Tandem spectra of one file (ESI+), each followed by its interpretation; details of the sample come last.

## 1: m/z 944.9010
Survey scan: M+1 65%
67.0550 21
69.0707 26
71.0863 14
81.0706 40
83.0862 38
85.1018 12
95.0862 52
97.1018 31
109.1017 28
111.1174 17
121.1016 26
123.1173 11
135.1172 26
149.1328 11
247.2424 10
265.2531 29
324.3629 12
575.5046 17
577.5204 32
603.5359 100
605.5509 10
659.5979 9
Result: Composition C61H118NO5+; not identified further. Another ion of the same compound would help confirm this. Elutes at 25.5 min. CE 27.5.

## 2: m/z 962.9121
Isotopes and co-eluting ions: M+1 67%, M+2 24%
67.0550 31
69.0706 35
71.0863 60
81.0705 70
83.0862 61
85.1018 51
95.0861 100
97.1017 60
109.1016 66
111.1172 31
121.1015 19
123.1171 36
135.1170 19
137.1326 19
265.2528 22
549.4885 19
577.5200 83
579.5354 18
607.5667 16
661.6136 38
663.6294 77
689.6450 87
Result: Assigned ions: 663.6294 C43H83O4+, 577.5200 C37H69O4+, 95.0861 C7H11+. Lipid: TG 58:1 (C61H116O6, [M+NH4]+). Only the total of carbons and double bonds is known. Elutes at 25.5 min. CE 27.5.

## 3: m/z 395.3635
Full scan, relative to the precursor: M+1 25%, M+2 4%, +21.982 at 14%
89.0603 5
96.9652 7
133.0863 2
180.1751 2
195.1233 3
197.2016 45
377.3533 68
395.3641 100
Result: Main product ions: 377.3533 C24H45N2O+, 197.2016 C12H25N2+. Tentative composition C24H47N2O2+. Elutes at 25.6 min. CE 27.5.

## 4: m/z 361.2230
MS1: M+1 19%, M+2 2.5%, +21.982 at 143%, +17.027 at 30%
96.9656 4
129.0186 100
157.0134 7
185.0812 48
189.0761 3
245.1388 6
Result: Peaks explained: 185.0812 C9H13O4+, 157.0134 C6H5O5+, 129.0186 C5H5O4+. Putatively Tributyl citrate (C18H32O7, [M+H]+): C(CCC)OC(=O)C(O)(CC(=O)OCCCC)CC(=O)OCCCC. Class: Organic acids and derivatives > Carboxylic acids and derivatives. Elutes at 25.6 min. CE 27.5.

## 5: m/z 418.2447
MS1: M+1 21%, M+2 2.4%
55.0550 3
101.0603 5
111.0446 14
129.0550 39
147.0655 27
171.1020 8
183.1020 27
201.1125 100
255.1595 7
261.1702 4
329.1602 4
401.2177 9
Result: Assigned ions: 201.1125 C10H17O4+, 129.0550 C6H9O3+. Composition C20H36NO8+; not identified further. Elutes at 25.6 min. CE 27.5.

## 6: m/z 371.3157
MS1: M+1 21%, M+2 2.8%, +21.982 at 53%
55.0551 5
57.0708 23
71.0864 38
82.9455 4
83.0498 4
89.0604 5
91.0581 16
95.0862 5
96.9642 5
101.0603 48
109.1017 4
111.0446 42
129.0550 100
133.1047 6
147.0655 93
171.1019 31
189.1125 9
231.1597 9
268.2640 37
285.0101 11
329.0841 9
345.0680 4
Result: Main product ions: 147.0655 C6H11O4+, 129.0550 C6H9O3+, 101.0603 C5H9O2+. Formula C22H42O4, ion [M+H]+. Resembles Di(2-ethylhexyl) adipate (CCCCC(CC)COC(=O)CCCCC(=O)OCC(CC)CCCC) but not peak for peak; possibly an isomer. Class: Fatty Acyls. Elutes at 25.5 min. CE 27.5.

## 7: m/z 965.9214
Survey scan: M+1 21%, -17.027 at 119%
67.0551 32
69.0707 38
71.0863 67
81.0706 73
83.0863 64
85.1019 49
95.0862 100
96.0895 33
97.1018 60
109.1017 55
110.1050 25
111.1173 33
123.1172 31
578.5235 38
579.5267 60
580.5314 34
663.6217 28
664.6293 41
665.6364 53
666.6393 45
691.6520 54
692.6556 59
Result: Composition C60H121N2O6+; not identified further. Another ion of the same compound would help confirm this. Elutes at 25.5 min. CE 27.5.

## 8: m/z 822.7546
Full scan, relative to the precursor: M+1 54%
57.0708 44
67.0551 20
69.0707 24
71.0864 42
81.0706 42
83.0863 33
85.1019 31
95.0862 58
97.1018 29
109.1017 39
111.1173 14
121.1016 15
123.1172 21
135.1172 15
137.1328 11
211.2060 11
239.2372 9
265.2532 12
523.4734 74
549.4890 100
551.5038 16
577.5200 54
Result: Fragments: 577.5200 C37H69O4+, 549.4890 C35H65O4+, 523.4734 C33H63O4+, 95.0862 C7H11+. Lipid: TG 48:1 (C51H96O6, [M+NH4]+). Elutes at 25.5 min. CE 27.5.

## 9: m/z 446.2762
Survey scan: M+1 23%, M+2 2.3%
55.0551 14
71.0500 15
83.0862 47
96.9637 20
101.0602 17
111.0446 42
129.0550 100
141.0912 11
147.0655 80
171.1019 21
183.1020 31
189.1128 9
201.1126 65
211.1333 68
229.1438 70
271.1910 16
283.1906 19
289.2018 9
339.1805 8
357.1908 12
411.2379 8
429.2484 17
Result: C22H40NO8+; most likely C22H36O8 as [M+NH4]+. No structure assigned. Elutes at 25.6 min. CE 27.5.
Structure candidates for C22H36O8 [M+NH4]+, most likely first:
  O=C1CCCCC(=O)OCCCCOC(=O)CCCCC(=O)OCCCCCCO1 (in silico) (9%)
  CC1(C)COC(=O)CCCCC(=O)OCC(C)(C)COC(=O)CCCCC(=O)OC1 (4%)
  O=C1CCCCCCC(=O)OCCCCOC(=O)CCCCC(=O)OCCCCO1 (in silico) (3%)
  not listed (84%)

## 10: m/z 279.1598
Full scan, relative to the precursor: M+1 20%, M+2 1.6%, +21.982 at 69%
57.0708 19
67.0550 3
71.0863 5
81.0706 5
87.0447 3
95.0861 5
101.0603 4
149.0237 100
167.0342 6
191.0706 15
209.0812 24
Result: Fragments: 209.0812 C11H13O4+, 149.0237 C8H5O3+. C16H23O4+; most likely C16H22O4 as [M+H]+. No structure assigned. Likely class: Benzene and substituted derivatives. Elutes at 25.4 min. CE 27.5.
Structure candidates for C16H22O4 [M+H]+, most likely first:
  2-O-pentan-2-yl 1-O-propyl benzene-1,2-dicarboxylate, CCCOC(=O)c1ccccc1C(=O)OC(C)CCC (6%)
  Dibutyl phthalate, CCCCOC(=O)c1ccccc1C(=O)OCCCC (4%)
  Diisobutyl phthalate, CC(C)COC(=O)c1ccccc1C(=O)OCC(C)C (3%)
  not listed (87%)

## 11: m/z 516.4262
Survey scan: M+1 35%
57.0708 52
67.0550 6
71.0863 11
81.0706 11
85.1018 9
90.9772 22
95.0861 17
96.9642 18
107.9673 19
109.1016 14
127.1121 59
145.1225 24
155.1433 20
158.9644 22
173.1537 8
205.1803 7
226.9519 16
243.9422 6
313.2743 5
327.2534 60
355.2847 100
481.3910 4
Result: Main product ions: 355.2847 C21H39O4+, 127.1121 C8H15O+, 57.0708 C4H9+. C29H58NO6+; most likely C29H54O6 as [M+NH4]+. No structure assigned. Likely class: Glycerolipids. Elutes at 25.5 min. CE 27.5.

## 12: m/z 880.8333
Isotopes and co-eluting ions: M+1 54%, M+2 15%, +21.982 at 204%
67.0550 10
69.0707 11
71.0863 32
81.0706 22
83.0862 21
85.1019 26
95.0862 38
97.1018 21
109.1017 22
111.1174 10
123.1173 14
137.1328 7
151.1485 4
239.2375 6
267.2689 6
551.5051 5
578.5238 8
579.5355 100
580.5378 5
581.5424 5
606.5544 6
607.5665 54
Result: Main product ions: 579.5355 C37H71O4+, 109.1017 C8H13+, 95.0862 C7H11+, 85.1019 C6H13+, 81.0706 C6H9+, 71.0863 C5H11+. Lipid: TG 52:0 (C55H106O6, [M+NH4]+). Sum composition; the individual chains are not resolved. Elutes at 25.4 min. CE 27.5.

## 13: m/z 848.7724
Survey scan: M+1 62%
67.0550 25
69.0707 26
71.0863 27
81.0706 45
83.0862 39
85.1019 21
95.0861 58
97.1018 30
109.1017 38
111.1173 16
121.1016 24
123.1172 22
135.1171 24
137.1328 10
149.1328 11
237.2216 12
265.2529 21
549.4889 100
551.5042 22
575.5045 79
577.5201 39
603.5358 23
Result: Fragment formulas: 575.5045 C37H67O4+, 549.4889 C35H65O4+. Lipid: TG 50:2 (C53H98O6, [M+NH4]+). Only the total of carbons and double bonds is known. Elutes at 25.4 min. CE 27.5.

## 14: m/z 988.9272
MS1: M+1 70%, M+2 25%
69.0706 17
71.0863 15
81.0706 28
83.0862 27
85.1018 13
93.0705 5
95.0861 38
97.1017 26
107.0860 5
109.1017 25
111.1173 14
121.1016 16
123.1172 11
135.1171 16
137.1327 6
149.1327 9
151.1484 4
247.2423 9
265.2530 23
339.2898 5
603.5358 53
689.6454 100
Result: Fragment formulas: 689.6454 C45H85O4+, 603.5358 C39H71O4+. [M+NH4]+ of TG 60:2, C63H118O6 (rule-based lipid annotation). Elutes at 25.5 min. CE 27.5.

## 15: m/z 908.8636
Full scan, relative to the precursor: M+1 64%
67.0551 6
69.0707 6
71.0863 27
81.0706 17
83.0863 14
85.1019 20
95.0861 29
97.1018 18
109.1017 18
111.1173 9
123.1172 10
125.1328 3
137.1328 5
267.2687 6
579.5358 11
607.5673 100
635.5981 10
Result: Lipid: TG 54:0 (C57H110O6, [M+NH4]+). Elutes at 25.6 min. CE 27.5.

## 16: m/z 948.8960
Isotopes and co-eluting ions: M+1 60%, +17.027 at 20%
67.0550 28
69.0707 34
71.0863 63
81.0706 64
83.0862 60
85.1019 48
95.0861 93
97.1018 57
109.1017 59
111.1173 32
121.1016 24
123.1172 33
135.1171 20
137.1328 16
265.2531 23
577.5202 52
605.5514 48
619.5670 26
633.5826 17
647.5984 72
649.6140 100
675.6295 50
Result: Fragment formulas: 649.6140 C42H81O4+, 95.0861 C7H11+. Level 3: TG 57:1 | C60H114O6 | [M+NH4]+. Elutes at 25.5 min. CE 27.5.

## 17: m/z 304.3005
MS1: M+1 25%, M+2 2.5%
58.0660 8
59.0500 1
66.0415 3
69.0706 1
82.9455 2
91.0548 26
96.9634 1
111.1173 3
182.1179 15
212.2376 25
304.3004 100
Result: Main product ions: 212.2376 C14H30N+, 111.1173 C8H15+, 91.0548 C7H7+, 58.0660 C3H8N+. Benzododecinium, CCCCCCCCCCCC[N+](C)(C)Cc1ccccc1 or a close isomer (C21H38N, [M]+). Likely class: Benzene and substituted derivatives. Elutes at 25.4 min. CE 27.5.
Structure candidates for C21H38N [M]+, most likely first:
  Benzododecinium, CCCCCCCCCCCC[N+](C)(C)Cc1ccccc1 (99%)
  not listed (1%)

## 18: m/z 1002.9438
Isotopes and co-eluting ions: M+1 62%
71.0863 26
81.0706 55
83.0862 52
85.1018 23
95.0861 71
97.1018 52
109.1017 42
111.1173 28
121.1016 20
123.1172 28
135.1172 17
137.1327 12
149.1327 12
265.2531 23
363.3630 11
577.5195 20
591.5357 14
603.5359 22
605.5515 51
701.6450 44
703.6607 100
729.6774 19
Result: Fragments: 703.6607 C46H87O4+, 95.0861 C7H11+. triacylglycerol; TG 61:2; C64H120O6; [M+NH4]+. Elutes at 25.6 min. CE 27.5.

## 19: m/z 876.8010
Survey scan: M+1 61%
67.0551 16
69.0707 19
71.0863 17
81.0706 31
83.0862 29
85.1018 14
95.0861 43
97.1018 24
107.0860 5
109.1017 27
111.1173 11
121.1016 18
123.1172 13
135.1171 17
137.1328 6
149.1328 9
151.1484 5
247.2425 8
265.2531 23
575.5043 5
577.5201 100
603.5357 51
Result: Fragment formulas: 603.5357 C39H71O4+, 577.5201 C37H69O4+. Lipid: TG 52:2 (C55H102O6, [M+NH4]+). Elutes at 25.4 min. CE 27.5.

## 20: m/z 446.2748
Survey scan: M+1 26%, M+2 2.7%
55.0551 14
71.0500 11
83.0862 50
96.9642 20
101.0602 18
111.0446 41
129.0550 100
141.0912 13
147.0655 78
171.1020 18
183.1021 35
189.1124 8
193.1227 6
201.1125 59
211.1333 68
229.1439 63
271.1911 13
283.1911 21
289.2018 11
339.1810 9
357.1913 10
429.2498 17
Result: Fragments: 229.1439 C12H21O4+, 211.1333 C12H19O3+, 201.1125 C10H17O4+, 147.0655 C6H11O4+, 129.0550 C6H9O3+, 83.0862 C6H11+. C22H40NO8+; most likely C22H36O8 as [M+NH4]+. No structure assigned. Elutes at 25.4 min. CE 27.5.
Structure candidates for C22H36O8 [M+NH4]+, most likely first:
  O=C1CCCCC(=O)OCCCCOC(=O)CCCCC(=O)OCCCCCCO1 (in silico) (9%)
  CC1(C)COC(=O)CCCCC(=O)OCC(C)(C)COC(=O)CCCCC(=O)OC1 (4%)
  O=C1CCCCCCC(=O)OCCCCOC(=O)CCCCC(=O)OCCCCO1 (in silico) (3%)
  not listed (84%)

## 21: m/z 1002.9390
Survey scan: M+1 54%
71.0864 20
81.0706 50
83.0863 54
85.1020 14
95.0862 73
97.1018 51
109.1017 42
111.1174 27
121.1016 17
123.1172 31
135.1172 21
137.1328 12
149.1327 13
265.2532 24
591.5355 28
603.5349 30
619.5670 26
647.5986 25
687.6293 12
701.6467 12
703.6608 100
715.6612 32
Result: Tentative composition C64H124NO6+. Elutes at 25.4 min. CE 27.5.

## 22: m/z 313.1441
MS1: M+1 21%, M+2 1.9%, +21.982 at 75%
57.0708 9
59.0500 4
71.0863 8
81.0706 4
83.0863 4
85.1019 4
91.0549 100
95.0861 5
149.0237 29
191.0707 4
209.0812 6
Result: Main product ions: 209.0812 C11H13O4+, 149.0237 C8H5O3+, 95.0861 C7H11+, 91.0549 C7H7+, 71.0863 C5H11+, 57.0708 C4H9+. Benzyl butyl phthalate, CCCCOC(=O)c1ccccc1C(=O)OCc1ccccc1 or a close isomer (C19H20O4, [M+H]+). Likely class: Benzene and substituted derivatives. Elutes at 25.6 min. CE 27.5.
Structure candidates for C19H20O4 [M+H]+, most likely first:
  Benzyl butyl phthalate, CCCCOC(=O)c1ccccc1C(=O)OCc1ccccc1 (91%)
  not listed (9%)

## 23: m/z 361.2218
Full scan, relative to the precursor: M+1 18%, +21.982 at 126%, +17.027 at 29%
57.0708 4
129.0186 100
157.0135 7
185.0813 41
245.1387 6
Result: Putatively Tributyl citrate (C18H32O7, [M+H]+): CCCCOC(=O)CC(O)(CC(=O)OCCCC)C(=O)OCCCC. Class: Organic acids and derivatives > Carboxylic acids and derivatives. Elutes at 25.4 min. CE 27.5.

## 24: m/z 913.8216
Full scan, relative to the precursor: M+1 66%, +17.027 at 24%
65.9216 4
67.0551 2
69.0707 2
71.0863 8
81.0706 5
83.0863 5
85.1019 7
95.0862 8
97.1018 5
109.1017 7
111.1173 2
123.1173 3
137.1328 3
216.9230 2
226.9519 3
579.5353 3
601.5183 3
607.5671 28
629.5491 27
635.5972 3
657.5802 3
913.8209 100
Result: Main product ions: 629.5491 C39H74NaO4+, 109.1017 C8H13+, 95.0862 C7H11+, 85.1019 C6H13+, 81.0706 C6H9+, 71.0863 C5H11+. Tentative composition C57H110NaO6+. Elutes at 25.6 min. CE 27.5.

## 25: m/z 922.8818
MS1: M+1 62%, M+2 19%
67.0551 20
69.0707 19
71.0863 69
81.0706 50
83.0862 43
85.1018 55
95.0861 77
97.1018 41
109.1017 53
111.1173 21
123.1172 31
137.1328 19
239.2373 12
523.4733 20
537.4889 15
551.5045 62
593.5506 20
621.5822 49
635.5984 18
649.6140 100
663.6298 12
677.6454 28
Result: Peaks explained: 649.6140 C42H81O4+, 551.5045 C35H67O4+, 95.0861 C7H11+, 71.0863 C5H11+. Level 3: TG 55:0 | C58H112O6 | [M+NH4]+. Sum composition; the individual chains are not resolved. Elutes at 25.4 min. CE 27.5.

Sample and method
Organism: Homo sapiens
Instrument: Thermo Q Exactive Orbitrap
Material: adipose tissue
Extract: hexane phase (neutral lipids)
Clinical group: healthy
Sample: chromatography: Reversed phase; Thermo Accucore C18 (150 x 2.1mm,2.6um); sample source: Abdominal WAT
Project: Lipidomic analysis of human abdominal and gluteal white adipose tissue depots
